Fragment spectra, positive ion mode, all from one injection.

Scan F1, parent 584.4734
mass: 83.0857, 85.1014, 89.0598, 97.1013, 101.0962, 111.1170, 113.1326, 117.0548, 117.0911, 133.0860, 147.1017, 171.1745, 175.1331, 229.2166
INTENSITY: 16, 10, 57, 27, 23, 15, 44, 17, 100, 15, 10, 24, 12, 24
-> C30H66NO9+; most likely C30H62O9 as [M+NH4]+. No structure assigned. Likely class: Organooxygen compounds. Eluted at 11.1 min.
Candidates for C30H62O9 [M+NH4]+, with the chance of each: CCCCCCCCOCC(C)OCC(C)OCC(C)OCC(C)OCC(C)OCC(C)OCCOCCO (in silico): 0.14 | none of these: 0.86
Peak assignments: 229.2166: C14H29O2+ | 175.1331: C9H19O3+ | 171.1745: C11H23O+ | 147.1017: C7H15O3+ | 117.0911: C6H13O2+ | 117.0548: C5H9O3+ | 113.1326: C8H17+ | 111.1170: C8H15+ | 101.0962: C6H13O+ | 97.1013: C7H13+ | 89.0598: C4H9O2+ | 85.1014: C6H13+ | 83.0857: C6H11+

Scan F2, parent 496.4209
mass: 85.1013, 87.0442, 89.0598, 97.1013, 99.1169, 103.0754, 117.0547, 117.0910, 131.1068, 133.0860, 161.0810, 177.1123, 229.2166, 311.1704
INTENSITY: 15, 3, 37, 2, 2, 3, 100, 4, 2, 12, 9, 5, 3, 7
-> C26H58NO7+; most likely C26H54O7 as [M+NH4]+. No structure assigned. Likely class: Organooxygen compounds. Eluted at 11.1 min.
Candidates for C26H54O7 [M+NH4]+, with the chance of each: 3,6,9,12,15,18-Hexaoxadotriacontan-1-ol, CCCCCCCCCCCCCCOCCOCCOCCOCCOCCOCCO: 0.11 | CCCCCCCCCCCCCOCCOCCOCCOCCOCCOCCOC: 0.05 | none of these: 0.84
Peak assignments: 161.0810: C7H13O4+ | 117.0910: C6H13O2+ | 117.0547: C5H9O3+ | 85.1013: C6H13+

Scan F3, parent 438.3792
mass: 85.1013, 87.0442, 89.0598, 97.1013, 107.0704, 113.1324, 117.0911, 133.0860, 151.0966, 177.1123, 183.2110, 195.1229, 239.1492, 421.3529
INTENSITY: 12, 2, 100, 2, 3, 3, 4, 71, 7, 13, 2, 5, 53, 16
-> C23H52NO6+; most likely C23H48O6 as [M+NH4]+. No structure assigned. Likely class: Organooxygen compounds. Eluted at 11.1 min.
Candidates for C23H48O6 [M+NH4]+, with the chance of each: 2-[2-[2-[2-(2-tridecoxyethoxy)ethoxy]ethoxy]ethoxy]ethanol, CCCCCCCCCCCCCOCCOCCOCCOCCOCCO: 0.30 | none of these: 0.70
Peak assignments: 421.3529: C23H49O6+ loss of NH3 | 239.1492: C10H23O6+ | 195.1229: C8H19O5+ | 151.0966: C6H15O4+ | 117.0911: C6H13O2+ | 85.1013: C6H13+

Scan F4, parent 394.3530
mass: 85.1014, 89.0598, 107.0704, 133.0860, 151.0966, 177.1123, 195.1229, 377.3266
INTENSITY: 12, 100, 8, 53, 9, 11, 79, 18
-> C21H48NO5+; most likely C21H44O5 as [M+NH4]+. No structure assigned. Likely class: Organooxygen compounds. Eluted at 11.1 min.
Candidates for C21H44O5 [M+NH4]+, with the chance of each: 2-[2-[2-(2-tridecoxyethoxy)ethoxy]ethoxy]ethanol, CCCCCCCCCCCCCOCCOCCOCCOCCO: 0.13 | 2-[2-[2-(2-tridecan-7-yloxyethoxy)ethoxy]ethoxy]ethanol, CCCCCCC(CCCCCC)OCCOCCOCCOCCO: 0.06 | CCCCCCCCCCCC(C)OCCOCCOCCOCCO (in silico): 0.04 | none of these: 0.77
Peak assignments: 377.3266: C21H45O5+ loss of NH3 | 195.1229: C8H19O5+ | 151.0966: C6H15O4+ | 107.0704: C4H11O3+ | 85.1014: C6H13+

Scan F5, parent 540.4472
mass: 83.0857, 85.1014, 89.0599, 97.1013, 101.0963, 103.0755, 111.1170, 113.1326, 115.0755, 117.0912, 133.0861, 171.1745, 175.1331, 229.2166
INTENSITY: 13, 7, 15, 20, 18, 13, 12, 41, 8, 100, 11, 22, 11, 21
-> C28H62NO8+; most likely C28H58O8 as [M+NH4]+. No structure assigned. Likely class: Organooxygen compounds. Eluted at 11.2 min.
Peak assignments: 229.2166: C14H29O2+ | 175.1331: C9H19O3+ | 171.1745: C11H23O+ | 117.0912: C6H13O2+ | 115.0755: C6H11O2+ | 113.1326: C8H17+ | 111.1170: C8H15+ | 103.0755: C5H11O2+ | 101.0963: C6H13O+ | 97.1013: C7H13+ | 85.1014: C6H13+ | 83.0857: C6H11+

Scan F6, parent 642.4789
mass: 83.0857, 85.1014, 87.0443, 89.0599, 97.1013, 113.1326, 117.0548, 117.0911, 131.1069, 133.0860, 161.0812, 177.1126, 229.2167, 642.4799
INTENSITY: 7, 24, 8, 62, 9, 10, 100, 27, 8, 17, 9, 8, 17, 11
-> C32H68NO11+; most likely C32H64O11 as [M+NH4]+. No structure assigned. Likely class: Carboxylic acids and derivatives. Eluted at 11.2 min.
Peak assignments: 642.4799: precursor | 229.2167: C14H29O2+ | 177.1126: C8H17O4+ | 161.0812: C7H13O4+ | 131.1069: C7H15O2+ | 117.0911: C6H13O2+ | 117.0548: C5H9O3+ | 113.1326: C8H17+ | 97.1013: C7H13+ | 89.0599: C4H9O2+ | 87.0443: C4H7O2+ | 85.1014: C6H13+ | 83.0857: C6H11+

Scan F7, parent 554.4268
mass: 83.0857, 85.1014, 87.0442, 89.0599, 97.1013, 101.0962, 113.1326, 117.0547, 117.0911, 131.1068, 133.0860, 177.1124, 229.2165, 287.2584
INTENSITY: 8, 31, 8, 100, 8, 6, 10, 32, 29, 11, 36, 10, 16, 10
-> C28H60NO9+; most likely C28H56O9 as [M+NH4]+. No structure assigned. Eluted at 11.3 min.
Peak assignments: 287.2584: C17H35O3+ | 229.2165: C14H29O2+ | 177.1124: C8H17O4+ | 131.1068: C7H15O2+ | 117.0911: C6H13O2+ | 117.0547: C5H9O3+ | 113.1326: C8H17+ | 101.0962: C6H13O+ | 97.1013: C7H13+ | 89.0599: C4H9O2+ | 87.0442: C4H7O2+ | 85.1014: C6H13+ | 83.0857: C6H11+

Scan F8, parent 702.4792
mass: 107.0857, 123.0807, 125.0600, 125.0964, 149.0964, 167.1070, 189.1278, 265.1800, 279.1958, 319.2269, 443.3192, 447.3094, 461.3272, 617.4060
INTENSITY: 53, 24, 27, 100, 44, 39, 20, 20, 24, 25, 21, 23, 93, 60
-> C37H68NO11+; most likely C37H64O11 as [M+NH4]+. No structure assigned. Likely class: Fatty Acyls. Eluted at 11.3 min.
Candidates for C37H64O11 [M+NH4]+, with the chance of each: CCC1(C2OC(C3OC(O)(CO)C(C)CC3C)CC2C)CCC(C2(C)CCC3(CC(O)C(C)C(C(C)C(OC)C(C)C(=O)OC)O3)O2)O1: 0.12 | CCC1(C2OC(C3OC(CO)(OC)C(C)CC3C)CC2C)CCC(C2(C)CCC3(CC(O)C(C)C(C(C)C(OC)C(C)C(=O)O)O3)O2)O1: 0.04 | CCC1(C2CCC(CC)(C3OC(C4OC(O)(CO)C(C)CC4C)CC3C)O2)CCC2(CC(O)C(C)C(C(C)C(OC)C(C)C(=O)O)O2)O1: 0.03 | none of these: 0.81
Peak assignments: 617.4060: C36H57O8+ loss of CH11NO3 | 319.2269: C20H31O3+ | 279.1958: C17H27O3+ | 265.1800: C16H25O3+ | 189.1278: C13H17O+ | 167.1070: C10H15O2+ | 149.0964: C10H13O+ | 125.0964: C8H13O+ | 125.0600: C7H9O2+ | 123.0807: C8H11O+ | 107.0857: C8H11+

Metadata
Source given for the study: environmental samples
Mass spectrometer: Q Exactive
Preparation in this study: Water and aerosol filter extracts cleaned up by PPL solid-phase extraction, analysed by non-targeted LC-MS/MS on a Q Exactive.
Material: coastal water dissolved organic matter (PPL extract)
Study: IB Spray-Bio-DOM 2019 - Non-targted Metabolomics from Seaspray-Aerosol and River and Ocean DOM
